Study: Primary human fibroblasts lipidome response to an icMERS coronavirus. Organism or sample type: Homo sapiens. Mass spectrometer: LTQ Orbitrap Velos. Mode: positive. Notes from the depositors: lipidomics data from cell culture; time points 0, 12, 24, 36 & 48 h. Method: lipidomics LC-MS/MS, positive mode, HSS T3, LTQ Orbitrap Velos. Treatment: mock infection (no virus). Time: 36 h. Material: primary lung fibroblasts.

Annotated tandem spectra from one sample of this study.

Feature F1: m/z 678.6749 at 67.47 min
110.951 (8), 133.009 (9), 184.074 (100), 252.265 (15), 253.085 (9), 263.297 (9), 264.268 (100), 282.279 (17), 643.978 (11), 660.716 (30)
Lipid: Cer 18:1;O2/26:0 (C44H87NO3, [M+H]+).
Fragment ions: m/z 264.268 C18H34N+; m/z 282.279 C18H36NO+

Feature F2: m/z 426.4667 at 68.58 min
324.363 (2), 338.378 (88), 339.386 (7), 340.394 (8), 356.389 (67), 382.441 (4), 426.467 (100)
The ion is C28H60NO+. Confidence 0.98.
Fragment ions: m/z 338.378 C23H48N+ (loss of C5H12O); m/z 340.394 C23H50N+ (loss of C5H10O); m/z 356.389 C23H50NO+ (loss of C5H10); m/z 426.467 C28H60NO+ precursor

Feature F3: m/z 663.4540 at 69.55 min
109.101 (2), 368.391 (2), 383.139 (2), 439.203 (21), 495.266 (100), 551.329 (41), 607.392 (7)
Neutral formula C42H63O4P ([M+H]+); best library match Tris(2,4-di-tert-butylphenyl)phosphate, SMILES CC(C)(C)c1ccc(OP(=O)(Oc2ccc(C(C)(C)C)cc2C(C)(C)C)Oc2ccc(C(C)(C)C)cc2C(C)(C)C)c(C(C)(C)C)c1.
Fragment ions: m/z 383.139 C22H24O4P+; m/z 439.203 C26H32O4P+; m/z 495.266 C30H40O4P+ (loss of C12H24); m/z 551.329 C34H48O4P+ (loss of C8H16); m/z 607.392 C38H56O4P+ (loss of C4H8)

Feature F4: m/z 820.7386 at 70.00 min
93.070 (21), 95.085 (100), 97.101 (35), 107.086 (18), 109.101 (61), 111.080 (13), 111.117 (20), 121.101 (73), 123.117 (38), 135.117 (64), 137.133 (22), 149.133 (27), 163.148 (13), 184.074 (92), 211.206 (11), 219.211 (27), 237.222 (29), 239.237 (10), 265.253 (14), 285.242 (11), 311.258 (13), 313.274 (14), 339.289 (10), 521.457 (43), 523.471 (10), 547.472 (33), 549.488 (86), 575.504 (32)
Lipid: TG 48:2 (C51H94O6, [M+NH4]+). Only the total of carbons and double bonds is known.
Fragment ions: m/z 93.070 C7H9+; m/z 95.085 C7H11+; m/z 97.101 C7H13+; m/z 107.086 C8H11+; m/z 109.101 C8H13+; m/z 111.080 C7H11O+; m/z 111.117 C8H15+; m/z 121.101 C9H13+; m/z 123.117 C9H15+; m/z 135.117 C10H15+; m/z 137.133 C10H17+; m/z 149.133 C11H17+; m/z 163.148 C12H19+; m/z 211.206 C14H27O+; m/z 219.211 C16H27+; m/z 237.222 C16H29O+; m/z 239.237 C16H31O+; m/z 265.253 C18H33O+; m/z 285.242 C17H33O3+; m/z 311.258 C19H35O3+; m/z 313.274 C19H37O3+; m/z 339.289 C21H39O3+; m/z 521.457 C33H61O4+; m/z 523.471 C33H63O4+; m/z 547.472 C35H63O4+; m/z 549.488 C35H65O4+; m/z 575.504 C37H67O4+

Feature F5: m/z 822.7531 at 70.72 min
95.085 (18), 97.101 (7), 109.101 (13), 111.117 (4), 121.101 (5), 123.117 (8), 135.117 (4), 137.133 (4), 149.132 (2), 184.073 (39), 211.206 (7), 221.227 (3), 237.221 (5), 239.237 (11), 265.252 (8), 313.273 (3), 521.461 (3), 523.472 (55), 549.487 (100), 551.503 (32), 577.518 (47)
triacylglycerol; TG 48:1; C51H96O6; [M+NH4]+.
Fragment ions: m/z 95.085 C7H11+; m/z 97.101 C7H13+; m/z 109.101 C8H13+; m/z 121.101 C9H13+; m/z 123.117 C9H15+; m/z 211.206 C14H27O+; m/z 237.221 C16H29O+; m/z 239.237 C16H31O+; m/z 265.252 C18H33O+; m/z 523.472 C33H63O4+; m/z 549.487 C35H65O4+; m/z 551.503 C35H67O4+; m/z 577.518 C37H69O4+

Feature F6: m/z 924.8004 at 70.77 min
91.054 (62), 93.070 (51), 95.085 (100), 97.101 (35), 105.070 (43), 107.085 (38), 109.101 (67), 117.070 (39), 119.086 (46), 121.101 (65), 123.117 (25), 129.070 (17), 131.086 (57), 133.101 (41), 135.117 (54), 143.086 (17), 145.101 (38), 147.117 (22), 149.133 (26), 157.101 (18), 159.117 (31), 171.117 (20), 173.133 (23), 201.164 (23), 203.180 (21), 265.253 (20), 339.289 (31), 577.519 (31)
Likely formula C59H102O6 ([M+NH4]+, ion C59H106NO6+). Class: Glycerolipids. Confidence 1.00.
Fragment ions: m/z 91.054 C7H7+; m/z 93.070 C7H9+; m/z 95.085 C7H11+; m/z 97.101 C7H13+; m/z 105.070 C8H9+; m/z 107.085 C8H11+; m/z 109.101 C8H13+; m/z 117.070 C9H9+; m/z 119.086 C9H11+; m/z 121.101 C9H13+; m/z 123.117 C9H15+; m/z 129.070 C10H9+; m/z 131.086 C10H11+; m/z 133.101 C10H13+; m/z 135.117 C10H15+; m/z 143.086 C11H11+; m/z 145.101 C11H13+; m/z 147.117 C11H15+; m/z 149.133 C11H17+; m/z 157.101 C12H13+; m/z 159.117 C12H15+; m/z 171.117 C13H15+; m/z 173.133 C13H17+; m/z 201.164 C15H21+; m/z 203.180 C15H23+; m/z 265.253 C18H33O+; m/z 339.289 C21H39O3+; m/z 577.519 C37H69O4+

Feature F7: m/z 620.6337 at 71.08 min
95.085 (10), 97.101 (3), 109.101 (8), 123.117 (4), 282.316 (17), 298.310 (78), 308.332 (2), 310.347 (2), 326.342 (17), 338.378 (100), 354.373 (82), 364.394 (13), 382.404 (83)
The ion is C41H82NO2+. Confidence 0.97.
Fragment ions: m/z 95.085 C7H11+; m/z 109.101 C8H13+; m/z 282.316 C19H40N+; m/z 298.310 C19H40NO+; m/z 326.342 C21H44NO+; m/z 338.378 C23H48N+; m/z 354.373 C23H48NO+; m/z 364.394 C25H50N+; m/z 382.404 C25H52NO+

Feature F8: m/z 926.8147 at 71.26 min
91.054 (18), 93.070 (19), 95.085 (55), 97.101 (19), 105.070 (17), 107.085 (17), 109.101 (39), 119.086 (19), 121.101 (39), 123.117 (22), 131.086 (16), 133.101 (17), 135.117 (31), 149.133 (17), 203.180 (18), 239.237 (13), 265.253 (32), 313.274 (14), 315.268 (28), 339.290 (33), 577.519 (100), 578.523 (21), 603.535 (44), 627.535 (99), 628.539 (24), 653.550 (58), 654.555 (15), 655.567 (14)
triacylglycerol; TG 56:5; C59H104O6; [M+NH4]+. Sum composition; the individual chains are not resolved.
Fragment ions: m/z 91.054 C7H7+; m/z 93.070 C7H9+; m/z 95.085 C7H11+; m/z 97.101 C7H13+; m/z 105.070 C8H9+; m/z 107.085 C8H11+; m/z 109.101 C8H13+; m/z 119.086 C9H11+; m/z 121.101 C9H13+; m/z 123.117 C9H15+; m/z 131.086 C10H11+; m/z 133.101 C10H13+; m/z 135.117 C10H15+; m/z 149.133 C11H17+; m/z 203.180 C15H23+; m/z 239.237 C16H31O+; m/z 265.253 C18H33O+; m/z 313.274 C19H37O3+; m/z 315.268 C22H35O+; m/z 339.290 C21H39O3+; m/z 577.519 C37H69O4+; m/z 603.535 C39H71O4+; m/z 627.535 C41H71O4+; m/z 653.550 C43H73O4+; m/z 655.567 C43H75O4+

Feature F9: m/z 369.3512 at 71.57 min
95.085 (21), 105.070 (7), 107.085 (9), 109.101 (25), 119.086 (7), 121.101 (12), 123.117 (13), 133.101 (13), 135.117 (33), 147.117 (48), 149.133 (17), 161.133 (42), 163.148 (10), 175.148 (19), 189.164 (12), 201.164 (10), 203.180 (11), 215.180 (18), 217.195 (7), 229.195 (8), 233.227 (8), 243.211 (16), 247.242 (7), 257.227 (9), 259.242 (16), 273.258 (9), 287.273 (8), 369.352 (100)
The ion is C27H45+. Confidence 1.00.
Fragment ions: m/z 95.085 C7H11+; m/z 105.070 C8H9+; m/z 107.085 C8H11+; m/z 109.101 C8H13+; m/z 119.086 C9H11+; m/z 121.101 C9H13+; m/z 123.117 C9H15+; m/z 133.101 C10H13+; m/z 135.117 C10H15+; m/z 147.117 C11H15+; m/z 149.133 C11H17+; m/z 161.133 C12H17+; m/z 163.148 C12H19+; m/z 175.148 C13H19+ (loss of C14H26); m/z 189.164 C14H21+ (loss of C13H24); m/z 201.164 C15H21+ (loss of C12H24); m/z 203.180 C15H23+ (loss of C12H22); m/z 215.180 C16H23+ (loss of C11H22); m/z 217.195 C16H25+ (loss of C11H20); m/z 229.195 C17H25+ (loss of C10H20); m/z 233.227 C17H29+ (loss of C10H16); m/z 243.211 C18H27+ (loss of C9H18); m/z 247.242 C18H31+ (loss of C9H14); m/z 257.227 C19H29+ (loss of C8H16); m/z 259.242 C19H31+ (loss of C8H14); m/z 273.258 C20H33+ (loss of C7H12); m/z 287.273 C21H35+ (loss of C6H10); m/z 369.352 C27H45+ precursor

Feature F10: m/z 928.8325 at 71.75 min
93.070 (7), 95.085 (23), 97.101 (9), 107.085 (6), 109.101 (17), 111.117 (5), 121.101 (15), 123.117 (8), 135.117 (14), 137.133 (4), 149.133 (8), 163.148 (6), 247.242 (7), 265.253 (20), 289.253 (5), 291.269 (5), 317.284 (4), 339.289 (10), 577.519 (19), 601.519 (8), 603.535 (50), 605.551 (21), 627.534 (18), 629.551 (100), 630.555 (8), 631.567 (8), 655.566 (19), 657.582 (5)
Lipid: TG 56:4 (C59H106O6, [M+NH4]+).
Fragment ions: m/z 93.070 C7H9+; m/z 95.085 C7H11+; m/z 97.101 C7H13+; m/z 107.085 C8H11+; m/z 109.101 C8H13+; m/z 111.117 C8H15+; m/z 121.101 C9H13+; m/z 123.117 C9H15+; m/z 135.117 C10H15+; m/z 137.133 C10H17+; m/z 149.133 C11H17+; m/z 163.148 C12H19+; m/z 247.242 C18H31+; m/z 265.253 C18H33O+; m/z 289.253 C20H33O+; m/z 291.269 C20H35O+; m/z 339.289 C21H39O3+; m/z 577.519 C37H69O4+; m/z 601.519 C39H69O4+; m/z 603.535 C39H71O4+; m/z 605.551 C39H73O4+; m/z 627.534 C41H71O4+; m/z 629.551 C41H73O4+; m/z 631.567 C41H75O4+; m/z 655.566 C43H75O4+; m/z 657.582 C43H77O4+

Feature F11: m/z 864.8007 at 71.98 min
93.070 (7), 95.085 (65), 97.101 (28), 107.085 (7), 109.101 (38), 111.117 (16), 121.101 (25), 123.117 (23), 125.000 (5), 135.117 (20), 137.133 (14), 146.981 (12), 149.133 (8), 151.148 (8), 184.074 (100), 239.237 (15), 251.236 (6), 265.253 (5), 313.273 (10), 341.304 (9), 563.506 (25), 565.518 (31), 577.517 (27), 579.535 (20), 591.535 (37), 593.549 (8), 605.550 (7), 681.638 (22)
Lipid: TG 51:1 (C54H102O6, [M+NH4]+).
Fragment ions: m/z 93.070 C7H9+; m/z 95.085 C7H11+; m/z 97.101 C7H13+; m/z 107.085 C8H11+; m/z 109.101 C8H13+; m/z 111.117 C8H15+; m/z 121.101 C9H13+; m/z 123.117 C9H15+; m/z 135.117 C10H15+; m/z 137.133 C10H17+; m/z 149.133 C11H17+; m/z 151.148 C11H19+; m/z 239.237 C16H31O+; m/z 251.236 C17H31O+; m/z 265.253 C18H33O+; m/z 313.273 C19H37O3+; m/z 341.304 C21H41O3+; m/z 565.518 C36H69O4+; m/z 577.517 C37H69O4+; m/z 579.535 C37H71O4+; m/z 591.535 C38H71O4+; m/z 593.549 C38H73O4+; m/z 605.550 C39H73O4+; m/z 681.638 C43H85O5+ (loss of C11H21NO)

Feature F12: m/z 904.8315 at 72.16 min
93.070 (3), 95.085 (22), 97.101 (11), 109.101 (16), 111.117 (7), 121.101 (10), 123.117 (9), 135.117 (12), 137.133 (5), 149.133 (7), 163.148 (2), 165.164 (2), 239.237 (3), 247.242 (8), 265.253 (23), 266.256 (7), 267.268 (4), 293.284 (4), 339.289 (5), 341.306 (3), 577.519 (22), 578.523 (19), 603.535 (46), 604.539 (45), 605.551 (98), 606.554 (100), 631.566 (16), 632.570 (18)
Level 3: TG 54:2 | C57H106O6 | [M+NH4]+.
Fragment ions: m/z 95.085 C7H11+; m/z 97.101 C7H13+; m/z 109.101 C8H13+; m/z 111.117 C8H15+; m/z 121.101 C9H13+; m/z 123.117 C9H15+; m/z 135.117 C10H15+; m/z 137.133 C10H17+; m/z 149.133 C11H17+; m/z 247.242 C18H31+; m/z 265.253 C18H33O+; m/z 267.268 C18H35O+; m/z 293.284 C20H37O+; m/z 339.289 C21H39O3+; m/z 577.519 C37H69O4+; m/z 603.535 C39H71O4+; m/z 605.551 C39H73O4+; m/z 631.566 C41H75O4+

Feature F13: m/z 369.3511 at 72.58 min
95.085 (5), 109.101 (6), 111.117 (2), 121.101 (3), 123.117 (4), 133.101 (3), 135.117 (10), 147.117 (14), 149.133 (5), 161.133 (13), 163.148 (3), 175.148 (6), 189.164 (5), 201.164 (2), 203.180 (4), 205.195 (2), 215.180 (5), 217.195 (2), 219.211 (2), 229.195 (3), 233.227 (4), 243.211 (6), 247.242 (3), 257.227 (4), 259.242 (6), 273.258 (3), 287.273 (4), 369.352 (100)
The ion is C27H45+. Confidence 1.00.
Fragment ions: m/z 95.085 C7H11+; m/z 109.101 C8H13+; m/z 111.117 C8H15+; m/z 121.101 C9H13+; m/z 123.117 C9H15+; m/z 133.101 C10H13+; m/z 135.117 C10H15+; m/z 147.117 C11H15+; m/z 149.133 C11H17+; m/z 161.133 C12H17+; m/z 163.148 C12H19+; m/z 175.148 C13H19+ (loss of C14H26); m/z 189.164 C14H21+ (loss of C13H24); m/z 201.164 C15H21+ (loss of C12H24); m/z 203.180 C15H23+ (loss of C12H22); m/z 205.195 C15H25+ (loss of C12H20); m/z 215.180 C16H23+ (loss of C11H22); m/z 217.195 C16H25+ (loss of C11H20); m/z 219.211 C16H27+ (loss of C11H18); m/z 229.195 C17H25+ (loss of C10H20); m/z 233.227 C17H29+ (loss of C10H16); m/z 243.211 C18H27+ (loss of C9H18); m/z 247.242 C18H31+ (loss of C9H14); m/z 257.227 C19H29+ (loss of C8H16); m/z 259.242 C19H31+ (loss of C8H14); m/z 273.258 C20H33+ (loss of C7H12); m/z 287.273 C21H35+ (loss of C6H10); m/z 369.352 C27H45+ precursor

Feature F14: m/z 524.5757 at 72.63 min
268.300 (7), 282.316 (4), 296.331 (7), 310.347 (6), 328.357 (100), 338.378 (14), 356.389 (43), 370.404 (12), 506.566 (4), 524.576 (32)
The ion is C35H74NO+. Confidence 0.98.
Fragment ions: m/z 268.300 C18H38N+; m/z 282.316 C19H40N+; m/z 296.331 C20H42N+; m/z 310.347 C21H44N+; m/z 328.357 C21H46NO+ (loss of C14H28); m/z 338.378 C23H48N+ (loss of C12H26O); m/z 356.389 C23H50NO+ (loss of C12H24); m/z 370.404 C24H52NO+ (loss of C11H22); m/z 524.576 C35H74NO+ precursor

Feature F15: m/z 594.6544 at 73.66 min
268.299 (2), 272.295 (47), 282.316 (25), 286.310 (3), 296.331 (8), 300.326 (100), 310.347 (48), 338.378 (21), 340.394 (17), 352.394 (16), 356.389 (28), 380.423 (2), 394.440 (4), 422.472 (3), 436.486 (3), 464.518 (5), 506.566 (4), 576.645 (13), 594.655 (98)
The ion is C40H84NO+. Confidence 0.97.
Fragment ions: m/z 272.295 C17H38NO+; m/z 282.316 C19H40N+; m/z 296.331 C20H42N+; m/z 300.326 C19H42NO+; m/z 310.347 C21H44N+; m/z 338.378 C23H48N+; m/z 340.394 C23H50N+; m/z 352.394 C24H50N+; m/z 356.389 C23H50NO+; m/z 464.518 C32H66N+ (loss of C8H18O); m/z 506.566 C35H72N+ (loss of C5H12O); m/z 576.645 C40H82N+ (loss of H2O); m/z 594.655 C40H84NO+ precursor

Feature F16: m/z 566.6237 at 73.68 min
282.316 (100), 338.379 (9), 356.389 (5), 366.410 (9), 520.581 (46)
The ion is C38H80NO+. Confidence 0.98.
Fragment ions: m/z 282.316 C19H40N+; m/z 338.379 C23H48N+; m/z 356.389 C23H50NO+; m/z 366.410 C25H52N+; m/z 520.581 C36H74N+ (loss of C2H6O)

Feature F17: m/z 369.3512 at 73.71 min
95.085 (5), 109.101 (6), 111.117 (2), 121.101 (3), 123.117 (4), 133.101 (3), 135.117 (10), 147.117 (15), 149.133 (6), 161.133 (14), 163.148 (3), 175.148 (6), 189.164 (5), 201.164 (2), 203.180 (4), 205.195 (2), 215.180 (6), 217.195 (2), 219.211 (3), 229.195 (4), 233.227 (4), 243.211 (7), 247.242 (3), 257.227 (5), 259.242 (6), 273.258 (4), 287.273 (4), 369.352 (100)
The ion is C27H45+. Class: Steroids and steroid derivatives. Confidence 1.00.
Fragment ions: m/z 95.085 C7H11+; m/z 109.101 C8H13+; m/z 111.117 C8H15+; m/z 121.101 C9H13+; m/z 123.117 C9H15+; m/z 133.101 C10H13+; m/z 135.117 C10H15+; m/z 147.117 C11H15+; m/z 149.133 C11H17+; m/z 161.133 C12H17+; m/z 163.148 C12H19+; m/z 175.148 C13H19+ (loss of C14H26); m/z 189.164 C14H21+ (loss of C13H24); m/z 201.164 C15H21+ (loss of C12H24); m/z 203.180 C15H23+ (loss of C12H22); m/z 205.195 C15H25+ (loss of C12H20); m/z 215.180 C16H23+ (loss of C11H22); m/z 217.195 C16H25+ (loss of C11H20); m/z 219.211 C16H27+ (loss of C11H18); m/z 229.195 C17H25+ (loss of C10H20); m/z 233.227 C17H29+ (loss of C10H16); m/z 243.211 C18H27+ (loss of C9H18); m/z 247.242 C18H31+ (loss of C9H14); m/z 257.227 C19H29+ (loss of C8H16); m/z 259.242 C19H31+ (loss of C8H14); m/z 273.258 C20H33+ (loss of C7H12); m/z 287.273 C21H35+ (loss of C6H10); m/z 369.352 C27H45+ precursor

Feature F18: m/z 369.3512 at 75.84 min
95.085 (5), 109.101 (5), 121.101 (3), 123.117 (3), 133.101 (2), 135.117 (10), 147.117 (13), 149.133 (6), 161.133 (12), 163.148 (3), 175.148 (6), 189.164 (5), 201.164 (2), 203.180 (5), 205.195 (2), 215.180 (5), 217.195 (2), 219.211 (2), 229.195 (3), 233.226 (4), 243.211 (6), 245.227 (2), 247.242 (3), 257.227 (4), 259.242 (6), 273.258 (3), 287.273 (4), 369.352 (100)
The ion is C27H45+. Class: Steroids and steroid derivatives. Confidence 1.00.
Fragment ions: m/z 95.085 C7H11+; m/z 109.101 C8H13+; m/z 121.101 C9H13+; m/z 123.117 C9H15+; m/z 133.101 C10H13+; m/z 135.117 C10H15+; m/z 147.117 C11H15+; m/z 149.133 C11H17+; m/z 161.133 C12H17+; m/z 163.148 C12H19+; m/z 175.148 C13H19+ (loss of C14H26); m/z 189.164 C14H21+ (loss of C13H24); m/z 201.164 C15H21+ (loss of C12H24); m/z 203.180 C15H23+ (loss of C12H22); m/z 205.195 C15H25+ (loss of C12H20); m/z 215.180 C16H23+ (loss of C11H22); m/z 217.195 C16H25+ (loss of C11H20); m/z 219.211 C16H27+ (loss of C11H18); m/z 229.195 C17H25+ (loss of C10H20); m/z 233.226 C17H29+ (loss of C10H16); m/z 243.211 C18H27+ (loss of C9H18); m/z 245.227 C18H29+ (loss of C9H16); m/z 247.242 C18H31+ (loss of C9H14); m/z 257.227 C19H29+ (loss of C8H16); m/z 259.242 C19H31+ (loss of C8H14); m/z 273.258 C20H33+ (loss of C7H12); m/z 287.273 C21H35+ (loss of C6H10); m/z 369.352 C27H45+ precursor

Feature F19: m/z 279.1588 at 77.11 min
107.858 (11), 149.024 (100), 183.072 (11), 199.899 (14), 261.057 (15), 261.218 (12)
Likely formula C16H22O4 ([M+H]+, ion C16H23O4+). Class: Benzene and substituted derivatives. Confidence 0.92.
Candidates for C16H22O4 [M+H]+, with the chance of each: 0.33 Octyl hydrogen phthalate, CCCCCCCCOC(=O)c1ccccc1C(=O)O; 0.06 Diisobutyl phthalate, CC(C)COC(=O)c1ccccc1C(=O)OCC(C)C; 0.04 Dibutyl phthalate, CCCCOC(=O)c1ccccc1C(=O)OCCCC; 0.57 not listed
Fragment ions: m/z 149.024 C8H5O3+ (loss of C8H18O)

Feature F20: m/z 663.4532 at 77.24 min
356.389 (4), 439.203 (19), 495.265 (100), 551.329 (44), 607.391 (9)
[M+H]+ of Tris(2,4-di-tert-butylphenyl)phosphate (C42H63O4P); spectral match. CC(C)(C)c1ccc(OP(=O)(Oc2ccc(C(C)(C)C)cc2C(C)(C)C)Oc2ccc(C(C)(C)C)cc2C(C)(C)C)c(C(C)(C)C)c1.
Fragment ions: m/z 439.203 C26H32O4P+; m/z 495.265 C30H40O4P+ (loss of C12H24); m/z 551.329 C34H48O4P+ (loss of C8H16); m/z 607.391 C38H56O4P+ (loss of C4H8)

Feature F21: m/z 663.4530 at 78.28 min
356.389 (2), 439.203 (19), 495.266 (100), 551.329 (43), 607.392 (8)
Level 2: Tris(2,4-di-tert-butylphenyl)phosphate | C42H63O4P | [M+H]+ | CC(C)(C)c1ccc(OP(=O)(Oc2ccc(C(C)(C)C)cc2C(C)(C)C)Oc2ccc(C(C)(C)C)cc2C(C)(C)C)c(C(C)(C)C)c1.
Fragment ions: m/z 439.203 C26H32O4P+; m/z 495.266 C30H40O4P+ (loss of C12H24); m/z 551.329 C34H48O4P+ (loss of C8H16); m/z 607.392 C38H56O4P+ (loss of C4H8)

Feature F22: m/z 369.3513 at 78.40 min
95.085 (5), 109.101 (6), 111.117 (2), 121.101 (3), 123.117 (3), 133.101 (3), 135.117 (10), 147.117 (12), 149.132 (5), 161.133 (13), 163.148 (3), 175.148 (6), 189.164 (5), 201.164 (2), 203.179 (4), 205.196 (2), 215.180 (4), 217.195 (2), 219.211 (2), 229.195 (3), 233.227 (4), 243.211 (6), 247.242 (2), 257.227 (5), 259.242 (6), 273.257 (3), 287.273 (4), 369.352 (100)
The ion is C27H45+. Confidence 1.00.
Fragment ions: m/z 95.085 C7H11+; m/z 109.101 C8H13+; m/z 111.117 C8H15+; m/z 121.101 C9H13+; m/z 123.117 C9H15+; m/z 133.101 C10H13+; m/z 135.117 C10H15+; m/z 147.117 C11H15+; m/z 149.132 C11H17+; m/z 161.133 C12H17+; m/z 163.148 C12H19+; m/z 175.148 C13H19+ (loss of C14H26); m/z 189.164 C14H21+ (loss of C13H24); m/z 201.164 C15H21+ (loss of C12H24); m/z 203.179 C15H23+ (loss of C12H22); m/z 205.196 C15H25+ (loss of C12H20); m/z 215.180 C16H23+ (loss of C11H22); m/z 217.195 C16H25+ (loss of C11H20); m/z 219.211 C16H27+ (loss of C11H18); m/z 229.195 C17H25+ (loss of C10H20); m/z 233.227 C17H29+ (loss of C10H16); m/z 243.211 C18H27+ (loss of C9H18); m/z 247.242 C18H31+ (loss of C9H14); m/z 257.227 C19H29+ (loss of C8H16); m/z 259.242 C19H31+ (loss of C8H14); m/z 273.257 C20H33+ (loss of C7H12); m/z 287.273 C21H35+ (loss of C6H10); m/z 369.352 C27H45+ precursor
